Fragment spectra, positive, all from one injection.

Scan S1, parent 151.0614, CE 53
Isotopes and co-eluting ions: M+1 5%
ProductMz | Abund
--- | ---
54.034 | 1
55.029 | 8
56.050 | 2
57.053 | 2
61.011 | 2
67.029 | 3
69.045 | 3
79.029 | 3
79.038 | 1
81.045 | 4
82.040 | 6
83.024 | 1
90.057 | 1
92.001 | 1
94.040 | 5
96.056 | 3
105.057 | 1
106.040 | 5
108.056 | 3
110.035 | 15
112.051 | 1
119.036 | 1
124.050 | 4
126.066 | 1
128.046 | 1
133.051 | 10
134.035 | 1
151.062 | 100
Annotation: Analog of Hypoxanthine (O=c1[nH]cnc2[nH]cnc12); mass difference +14.0157, +CH2. 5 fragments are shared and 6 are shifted. Likely C6H6N4O, observed as [M+H]+. Treat the relationship as a lead only. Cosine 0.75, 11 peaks. Observed at 11.2 min.
Assigned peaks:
- 151.062: C6H7N4O+ precursor
- 134.035: C6H4N3O+ loss of NH3
- 133.051: C6H5N4+ loss of H2O
- 124.050: C5H6N3O+ loss of HCN
- 119.036: C5H3N4+ loss of CH4O
- 110.035: C4H4N3O+ loss of C2H3N
- 108.056: C5H6N3+ loss of HNCO
- 106.040: C5H4N3+ loss of CH3NO
- 96.056: C4H6N3+ loss of C2HNO
- 94.040: C4H4N3+ loss of C2H3NO
- 83.024: C3H3N2O+ loss of C3H4N2
- 82.040: C3H4N3+ loss of C3H3NO
- 81.045: C4H5N2+ loss of C2H2N2O
- 79.029: C4H3N2+ loss of C2H4N2O
- 69.045: C3H5N2+ loss of C3H2N2O
- 67.029: C3H3N2+ loss of C3H4N2O
- 55.029: C2H3N2+ loss of C4H4N2O
- 54.034: C3H4N+ loss of C3H3N3O

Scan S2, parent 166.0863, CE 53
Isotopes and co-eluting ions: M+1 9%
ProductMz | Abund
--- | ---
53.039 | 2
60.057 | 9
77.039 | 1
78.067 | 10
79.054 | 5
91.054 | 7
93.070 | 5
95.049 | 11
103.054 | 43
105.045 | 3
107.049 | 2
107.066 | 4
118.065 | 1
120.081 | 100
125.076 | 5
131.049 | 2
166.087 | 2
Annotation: Putatively Phenylalanine (C9H11NO2, [M+H]+): NC(Cc1ccccc1)C(=O)O. Class: Carboxylic acids and derivatives. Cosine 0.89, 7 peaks. Observed at 11.2 min.
Assigned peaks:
- 166.087: C9H12NO2+ precursor
- 120.081: C8H10N+ phenylalanine immonium
- 118.065: C8H8N+ loss of CH4O2
- 107.049: C7H7O+ loss of C2H5NO
- 103.054: C8H7+ loss of CH5NO2
- 95.049: C6H7O+ loss of C3H5NO
- 93.070: C7H9+ loss of C2H3NO2
- 91.054: C7H7+ benzyl/tropylium
- 79.054: C6H7+ loss of C3H5NO2
- 53.039: C4H5+

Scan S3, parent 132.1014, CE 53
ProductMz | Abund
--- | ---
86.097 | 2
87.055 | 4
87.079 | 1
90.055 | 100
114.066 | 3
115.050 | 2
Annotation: Composition C6H14NO2+; not identified further. Likely class: Carboxylic acids and derivatives. Possibly formed in the source. Estimated probability 1.00. Observed at 11.2 min.
Assigned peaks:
- 90.055: C3H8NO2+ loss of C3H6

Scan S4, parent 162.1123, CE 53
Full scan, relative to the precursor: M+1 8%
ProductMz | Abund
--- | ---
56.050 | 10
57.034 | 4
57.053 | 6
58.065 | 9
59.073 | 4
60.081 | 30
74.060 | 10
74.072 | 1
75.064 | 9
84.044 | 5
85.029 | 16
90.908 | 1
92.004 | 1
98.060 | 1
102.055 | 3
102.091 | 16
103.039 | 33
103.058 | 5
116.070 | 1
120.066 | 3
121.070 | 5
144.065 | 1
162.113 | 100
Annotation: Composition C7H16NO3+; not identified further. Likely class: Organonitrogen compounds. Estimated probability 1.00. Observed at 11.2 min.
Assigned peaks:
- 162.113: C7H16NO3+ precursor
- 120.066: C4H10NO3+ loss of C3H6
- 103.039: C4H7O3+ loss of C3H9N
- 102.091: C5H12NO+ loss of C2H4O2
- 102.055: C4H8NO2+ loss of C3H8O
- 85.029: C4H5O2+ loss of C3H11NO
- 84.044: C4H6NO+ loss of C3H10O2
- 74.060: C3H8NO+ loss of C4H8O2
- 60.081: C3H10N+
- 58.065: C3H8N+
- 57.034: C3H5O+
- 56.050: C3H6N+

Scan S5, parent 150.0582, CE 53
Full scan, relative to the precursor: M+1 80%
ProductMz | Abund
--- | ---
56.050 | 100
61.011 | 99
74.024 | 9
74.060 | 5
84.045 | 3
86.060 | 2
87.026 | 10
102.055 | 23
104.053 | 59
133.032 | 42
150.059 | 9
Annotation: [M+H]+, C5H11NO2S, OC(=O)C(N)CCSC, Methionine [level 2] Regioisomers cannot be ruled out by MS2. Class: Carboxylic acids and derivatives. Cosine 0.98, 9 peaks. Observed at 11.3 min.
Assigned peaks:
- 150.059: C5H12NO2S+ precursor
- 133.032: C5H9O2S+ loss of NH3
- 104.053: C4H10NS+ loss of CH2O2
- 102.055: C4H8NO2+ loss of CH4S
- 87.026: C4H7S+ loss of CH5NO2
- 84.045: C4H6NO+ loss of CH6OS
- 74.060: C3H8NO+ loss of C2H4OS
- 74.024: C2H4NO2+ loss of C3H8S
- 61.011: C2H5S+ loss of C3H7NO2
- 56.050: C3H6N+ loss of C2H6O2S

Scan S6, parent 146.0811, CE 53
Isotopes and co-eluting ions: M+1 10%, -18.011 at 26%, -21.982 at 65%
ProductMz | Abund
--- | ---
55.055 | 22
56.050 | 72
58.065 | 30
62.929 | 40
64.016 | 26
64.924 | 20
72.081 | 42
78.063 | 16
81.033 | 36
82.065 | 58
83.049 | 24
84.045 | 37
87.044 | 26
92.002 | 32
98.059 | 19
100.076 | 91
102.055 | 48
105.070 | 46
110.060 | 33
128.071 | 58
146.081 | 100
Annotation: Composition C6H12NO3+; not identified further. Estimated probability 1.00. Observed at 11.3 min.
Assigned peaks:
- 146.081: C6H12NO3+ precursor
- 128.071: C6H10NO2+ loss of H2O
- 110.060: C6H8NO+ loss of 2 H2O
- 102.055: C4H8NO2+ loss of C2H4O
- 100.076: C5H10NO+ loss of CH2O2
- 98.059: C5H8NO+ loss of CH4O2
- 87.044: C4H7O2+ loss of C2H5NO
- 84.045: C4H6NO+ loss of C2H6O2
- 83.049: C5H7O+ loss of CH5NO2
- 82.065: C5H8N+ loss of CH2O2 + H2O
- 81.033: C5H5O+ loss of CH7NO2
- 72.081: C4H10N+ loss of C2H2O3
- 58.065: C3H8N+ loss of C3H4O3
- 56.050: C3H6N+ loss of C3H6O3
- 55.055: C4H7+ loss of C2H5NO3

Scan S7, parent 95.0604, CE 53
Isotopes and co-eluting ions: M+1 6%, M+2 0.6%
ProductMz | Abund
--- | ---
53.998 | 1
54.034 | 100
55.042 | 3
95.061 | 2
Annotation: Composition C5H7N2+; not identified further. Estimated probability 1.00. Observed at 11.5 min.
Assigned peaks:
- 95.061: C5H7N2+ precursor
- 54.034: C3H4N+ loss of C2H3N

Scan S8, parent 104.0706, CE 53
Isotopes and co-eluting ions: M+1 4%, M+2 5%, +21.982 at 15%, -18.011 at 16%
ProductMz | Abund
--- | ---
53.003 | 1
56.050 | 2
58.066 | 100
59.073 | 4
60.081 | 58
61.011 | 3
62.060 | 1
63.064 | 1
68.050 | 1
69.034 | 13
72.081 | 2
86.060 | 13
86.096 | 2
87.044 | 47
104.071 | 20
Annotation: C4H10NO2+; most likely C4H9NO2 as [M+H]+. No structure assigned. Estimated probability 0.88. Observed at 11.5 min.
Assigned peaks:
- 104.071: C4H10NO2+ precursor
- 87.044: C4H7O2+ loss of NH3
- 86.060: C4H8NO+ loss of H2O
- 69.034: C4H5O+ loss of H2O + NH3
- 60.081: C3H10N+ loss of CO2
- 58.066: C3H8N+ loss of CH2O2

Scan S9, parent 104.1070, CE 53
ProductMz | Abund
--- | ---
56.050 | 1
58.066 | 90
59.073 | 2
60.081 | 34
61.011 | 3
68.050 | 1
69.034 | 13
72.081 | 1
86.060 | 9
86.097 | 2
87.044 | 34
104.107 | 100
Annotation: Choline, C[N+](C)(C)CCO; C5H14NO, [M]+. No standard was run. Likely class: Organonitrogen compounds. Estimated probability 0.95. Observed at 11.5 min.
Assigned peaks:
- 104.107: C5H14NO+ precursor
- 60.081: C3H10N+ protonated trimethylamine
- 58.066: C3H8N+ dimethyliminium
Possible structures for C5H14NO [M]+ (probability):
- Choline, C[N+](C)(C)CCO (95%)
- none of these (5%)

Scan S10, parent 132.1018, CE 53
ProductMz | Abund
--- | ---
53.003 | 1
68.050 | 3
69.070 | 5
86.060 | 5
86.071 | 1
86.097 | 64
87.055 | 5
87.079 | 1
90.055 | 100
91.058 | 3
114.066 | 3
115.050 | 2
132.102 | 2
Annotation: C6H14NO2+; most likely C6H13NO2 as [M+H]+. No structure assigned. Likely class: Carboxylic acids and derivatives. Estimated probability 0.97. Observed at 11.6 min.
Assigned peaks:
- 132.102: C6H14NO2+ precursor
- 90.055: C3H8NO2+ loss of C3H6
- 86.097: C5H12N+ loss of CH2O2
- 86.060: C4H8NO+ loss of C2H6O
- 69.070: C5H9+ loss of CH5NO2
Possible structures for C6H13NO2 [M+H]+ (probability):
- 2-(propan-2-ylamino)propanoic acid, CC(C)NC(C)C(=O)O (5%)
- Leucine, CC(C)CC(N)C(=O)O (5%)
- none of these (90%)

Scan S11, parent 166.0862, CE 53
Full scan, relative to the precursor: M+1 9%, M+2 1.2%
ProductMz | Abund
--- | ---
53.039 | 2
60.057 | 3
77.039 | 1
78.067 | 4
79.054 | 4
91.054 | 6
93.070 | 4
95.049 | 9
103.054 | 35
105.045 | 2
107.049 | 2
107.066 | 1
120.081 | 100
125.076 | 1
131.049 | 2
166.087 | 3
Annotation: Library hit: Phenylalanine; C9H11NO2; [M+H]+; NC(Cc1ccccc1)C(=O)O. Stereochemistry is not determined. Compound class: Organic acids and derivatives > Carboxylic acids and derivatives. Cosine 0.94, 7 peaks. Observed at 11.6 min.
Assigned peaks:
- 166.087: C9H12NO2+ precursor
- 120.081: C8H10N+ phenylalanine immonium
- 107.049: C7H7O+ loss of C2H5NO
- 103.054: C8H7+ loss of CH5NO2
- 95.049: C6H7O+ loss of C3H5NO
- 93.070: C7H9+ loss of C2H3NO2
- 91.054: C7H7+ benzyl/tropylium
- 79.054: C6H7+ loss of C3H5NO2
- 53.039: C4H5+

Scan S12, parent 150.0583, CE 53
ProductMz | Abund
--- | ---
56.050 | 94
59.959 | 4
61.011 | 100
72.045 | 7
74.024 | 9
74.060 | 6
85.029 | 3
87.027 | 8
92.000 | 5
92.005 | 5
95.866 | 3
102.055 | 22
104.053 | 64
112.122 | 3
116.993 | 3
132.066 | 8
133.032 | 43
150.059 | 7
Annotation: Level 2: Methionine | C5H11NO2S | [M+H]+ | CSCCC(N)C(=O)O Stereochemistry is not determined. Class: Organic acids and derivatives / Carboxylic acids and derivatives. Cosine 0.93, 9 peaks. Observed at 11.7 min.
Assigned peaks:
- 150.059: C5H12NO2S+ precursor
- 133.032: C5H9O2S+ loss of NH3
- 104.053: C4H10NS+ loss of CH2O2
- 102.055: C4H8NO2+ loss of CH4S
- 87.027: C4H7S+ loss of CH5NO2
- 85.029: C4H5O2+ loss of CH7NS
- 74.060: C3H8NO+ loss of C2H4OS
- 74.024: C2H4NO2+ loss of C3H8S
- 61.011: C2H5S+ loss of C3H7NO2
- 56.050: C3H6N+ loss of C2H6O2S

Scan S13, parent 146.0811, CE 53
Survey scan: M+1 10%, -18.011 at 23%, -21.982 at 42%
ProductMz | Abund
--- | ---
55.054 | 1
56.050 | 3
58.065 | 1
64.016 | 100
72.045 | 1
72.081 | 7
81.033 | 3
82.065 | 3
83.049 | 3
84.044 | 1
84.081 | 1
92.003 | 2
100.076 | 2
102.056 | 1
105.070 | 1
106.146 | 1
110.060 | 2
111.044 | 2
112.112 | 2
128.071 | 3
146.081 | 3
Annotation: Composition C6H12NO3+; not identified further. Estimated probability 0.99. Observed at 11.7 min.
Assigned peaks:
- 146.081: C6H12NO3+ precursor
- 72.081: C4H10N+ loss of C2H2O3

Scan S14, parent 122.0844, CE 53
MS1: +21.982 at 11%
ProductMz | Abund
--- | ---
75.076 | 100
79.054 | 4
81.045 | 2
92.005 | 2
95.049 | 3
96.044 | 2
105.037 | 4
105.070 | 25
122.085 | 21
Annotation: No annotation. Observed at 11.7 min.

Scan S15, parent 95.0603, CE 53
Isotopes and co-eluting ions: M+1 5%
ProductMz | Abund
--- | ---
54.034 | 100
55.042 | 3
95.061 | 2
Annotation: Composition C5H7N2+; not identified further. Estimated probability 1.00. Observed at 11.8 min.
Assigned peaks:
- 95.061: C5H7N2+ precursor
- 54.034: C3H4N+ loss of C2H3N

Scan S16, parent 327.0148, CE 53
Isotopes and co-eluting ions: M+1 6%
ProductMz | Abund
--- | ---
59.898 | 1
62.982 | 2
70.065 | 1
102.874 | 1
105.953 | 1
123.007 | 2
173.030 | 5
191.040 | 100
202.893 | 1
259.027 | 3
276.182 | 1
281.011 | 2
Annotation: No confident match or formula. Observed at 11.8 min.

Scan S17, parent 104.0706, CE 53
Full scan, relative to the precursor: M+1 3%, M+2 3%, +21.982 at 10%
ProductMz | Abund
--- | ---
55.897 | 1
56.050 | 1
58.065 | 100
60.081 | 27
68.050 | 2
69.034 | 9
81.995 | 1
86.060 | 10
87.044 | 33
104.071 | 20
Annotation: C4H10NO2+; most likely C4H9NO2 as [M+H]+. No structure assigned. Estimated probability 0.88. Observed at 11.9 min.
Assigned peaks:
- 104.071: C4H10NO2+ precursor
- 87.044: C4H7O2+ loss of NH3
- 86.060: C4H8NO+ loss of H2O
- 69.034: C4H5O+ loss of H2O + NH3
- 60.081: C3H10N+ loss of CO2
- 58.065: C3H8N+ loss of CH2O2

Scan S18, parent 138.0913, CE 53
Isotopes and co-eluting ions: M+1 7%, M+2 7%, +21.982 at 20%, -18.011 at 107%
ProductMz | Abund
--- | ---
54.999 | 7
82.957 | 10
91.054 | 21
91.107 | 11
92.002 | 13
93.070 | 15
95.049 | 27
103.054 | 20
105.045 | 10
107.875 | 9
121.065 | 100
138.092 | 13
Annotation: Composition C8H12NO+; not identified further. Likely class: Benzene and substituted derivatives. Estimated probability 1.00. Observed at 11.9 min.
Assigned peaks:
- 138.092: C8H12NO+ precursor
- 121.065: C8H9O+ loss of NH3
- 103.054: C8H7+ loss of H2O + NH3
- 95.049: C6H7O+ loss of C2H5N
- 93.070: C7H9+ loss of CH3NO
- 91.054: C7H7+ loss of CH5NO

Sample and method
Mass spectrometer: Thermo Q Exactive Orbitrap
Run type: pooled QC
This injection: chromatography: HILIC; Merck SeQuant ZIC-HILIC (150 x 2.1 mm, 5 µm); material: Duodenum; treatment group: Quality Control; sample source: Quality Control
Study: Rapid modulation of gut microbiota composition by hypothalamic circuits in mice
